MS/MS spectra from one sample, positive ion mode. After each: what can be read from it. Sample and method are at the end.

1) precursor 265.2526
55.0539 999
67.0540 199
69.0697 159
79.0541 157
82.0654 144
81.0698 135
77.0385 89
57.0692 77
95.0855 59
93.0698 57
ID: Assigned ions: 79.0541 C6H7+, 69.0697 C5H9+, 67.0540 C5H7+, 55.0539 C4H7+. Composition C18H33O+; not identified further. It comes off at 12.7 min.

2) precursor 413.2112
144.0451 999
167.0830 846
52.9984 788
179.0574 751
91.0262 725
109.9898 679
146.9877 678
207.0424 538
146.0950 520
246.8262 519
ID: Unknown. It comes off at 6.5 min.

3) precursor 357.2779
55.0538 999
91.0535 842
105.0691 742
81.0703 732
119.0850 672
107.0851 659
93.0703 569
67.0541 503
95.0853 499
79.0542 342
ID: Ion formula probably C24H37O2+. It comes off at 8.5 min.

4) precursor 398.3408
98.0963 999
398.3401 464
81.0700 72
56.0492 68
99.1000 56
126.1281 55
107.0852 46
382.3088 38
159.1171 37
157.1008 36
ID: Level 2: Solanidine | C27H43NO | [M+H]+ | CC1CCC2C(C)C3C(CC4C5CC=C6CC(O)CCC6(C)C5CCC43C)N2C1. Class: Steroids and steroid derivatives. It comes off at 6.9 min.

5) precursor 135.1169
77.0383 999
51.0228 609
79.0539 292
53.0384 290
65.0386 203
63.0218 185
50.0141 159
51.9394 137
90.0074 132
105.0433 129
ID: Composition C10H15+; not identified further. It comes off at 7.5 min.

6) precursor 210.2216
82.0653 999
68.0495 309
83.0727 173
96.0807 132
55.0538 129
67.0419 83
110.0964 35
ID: Ion C14H28N+, likely [M+H]+ of C14H27N; structure open. It comes off at 7.8 min.
Candidates for C14H27N [M+H]+, with the chance of each: 5-decyl-2,3-dihydro-1H-pyrrole, CCCCCCCCCCC1=CCCN1 19%; CCCCCCCCCC1CCN=C1C (in silico) 15%; other 66%

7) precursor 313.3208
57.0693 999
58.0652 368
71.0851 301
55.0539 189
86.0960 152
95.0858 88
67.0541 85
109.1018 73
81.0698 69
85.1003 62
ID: Assigned ions: 58.0652 C3H8N+, 57.0693 C4H9+. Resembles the [M+H]+ spectrum of N-[3-(Dimethylamino)propyl]dodecanamide (CCCCCCCCCCCC(=O)NCCCN(C)C, m/z 285.2900); the precursor differs by +C2H4. 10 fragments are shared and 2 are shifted. Formula C19H40N2O, [M+H]+. Most simply C2H4 more (chain two carbons longer, or two methyls), position undetermined. Treat the relationship as a lead only. It comes off at 9.4 min.

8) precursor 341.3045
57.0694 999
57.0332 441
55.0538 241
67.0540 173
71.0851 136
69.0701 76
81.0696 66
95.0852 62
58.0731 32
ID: Fragments: 67.0540 C5H7+, 57.0694 C4H9+, 57.0332 C3H5O+, 55.0538 C4H7+. Composition C21H41O3+; not identified further. It comes off at 16.6 min.

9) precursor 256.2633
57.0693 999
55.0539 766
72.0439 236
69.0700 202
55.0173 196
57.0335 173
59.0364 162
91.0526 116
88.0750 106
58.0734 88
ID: Ion C16H34NO+, likely [M+H]+ of C16H33NO; structure open. It comes off at 14.2 min.
Candidates for C16H33NO [M+H]+, with the chance of each: Palmitamide, CCCCCCCCCCCCCCCC(N)=O 8%; other 92%

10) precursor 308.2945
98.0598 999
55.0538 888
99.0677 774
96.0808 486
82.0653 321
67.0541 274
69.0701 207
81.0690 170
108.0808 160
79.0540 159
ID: Fragments: 98.0598 C5H8NO+, 96.0808 C6H10N+, 82.0653 C5H8N+, 69.0701 C5H9+, 67.0541 C5H7+, 55.0538 C4H7+. Ion C20H38NO+, likely [M+H]+ of C20H37NO; structure open. It comes off at 10.2 min.

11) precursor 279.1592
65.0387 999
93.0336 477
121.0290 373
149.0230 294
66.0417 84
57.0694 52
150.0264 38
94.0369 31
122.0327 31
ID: Ion C16H23O4+, likely [M+H]+ of C16H22O4; structure open. Class: Benzene and substituted derivatives. It comes off at 12.4 min.
Candidates for C16H22O4 [M+H]+, with the chance of each: Dibutyl phthalate, CCCCOC(=O)c1ccccc1C(=O)OCCCC 30%; Diisobutyl phthalate, CC(C)COC(=O)c1ccccc1C(=O)OCC(C)C 10%; Octyl hydrogen phthalate, CCCCCCCCOC(=O)c1ccccc1C(=O)O 8%; Butyl isobutyl phthalate, CCCCOC(=O)c1ccccc1C(=O)OCC(C)C 3%; other 49%

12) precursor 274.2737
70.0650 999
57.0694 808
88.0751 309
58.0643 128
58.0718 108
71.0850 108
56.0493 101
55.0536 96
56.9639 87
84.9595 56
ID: Composition C16H36NO2+; not identified further. It comes off at 7.9 min.
Candidates, with the chance of each: Lauryldiethanolamine, CCCCCCCCCCCCN(CCO)CCO as [M+H]+ 32%; 2-[2-ethyldecyl(2-hydroxyethyl)amino]ethanol, CCCCCCCCC(CC)CN(CCO)CCO as [M+H]+ 5%; Palmitic acid, CCCCCCCCCCCCCCCC(=O)O as [M+NH4]+ 4%; other 59%

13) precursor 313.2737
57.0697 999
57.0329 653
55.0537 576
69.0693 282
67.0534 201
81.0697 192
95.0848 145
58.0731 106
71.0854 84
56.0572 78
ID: Assigned ions: 57.0697 C4H9+, 57.0329 C3H5O+, 55.0537 C4H7+. Composition C19H37O3+; not identified further. It comes off at 14.9 min.

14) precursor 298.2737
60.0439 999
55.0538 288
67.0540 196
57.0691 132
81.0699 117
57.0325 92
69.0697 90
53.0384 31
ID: Ion C18H36NO2+, likely [M+H]+ of C18H35NO2; structure open. It comes off at 13.4 min.

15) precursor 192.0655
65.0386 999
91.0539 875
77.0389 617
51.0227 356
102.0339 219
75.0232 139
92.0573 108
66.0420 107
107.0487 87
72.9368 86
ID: Ion C10H10NO3+, likely [M+H]+ of C10H9NO3; structure open. It comes off at 6.0 min.
Candidates for C10H9NO3 [M+H]+, with the chance of each: 5-hydroxyindole-3-acetic acid, O=C(O)Cc1c[nH]c2ccc(O)cc12 17%; noroxyhydrastinine, OC1=NCCc2cc3c(cc21)OCO3 7%; 2-methyl-1,4-benzoxazepine-3,5-dione, CC1Oc2ccccc2C(=O)NC1=O 3%; other 73%

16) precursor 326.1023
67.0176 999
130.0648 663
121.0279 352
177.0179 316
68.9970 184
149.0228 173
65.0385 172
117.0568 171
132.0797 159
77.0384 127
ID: Ion C18H16NO5+, likely [M+H]+ of C18H15NO5; structure open. It comes off at 6.8 min.

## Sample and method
Listed for the study as a whole: bacterial community associated with wheatgrass, Agropyron cristatum
Instrument: Agilent iFunnel 6550 Q-ToF LC/MS System
Study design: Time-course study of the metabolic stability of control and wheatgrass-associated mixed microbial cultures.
Material: mixed microbial culture
Data set: Metabolic output from Wheatgrass Mixed Microbial Culture
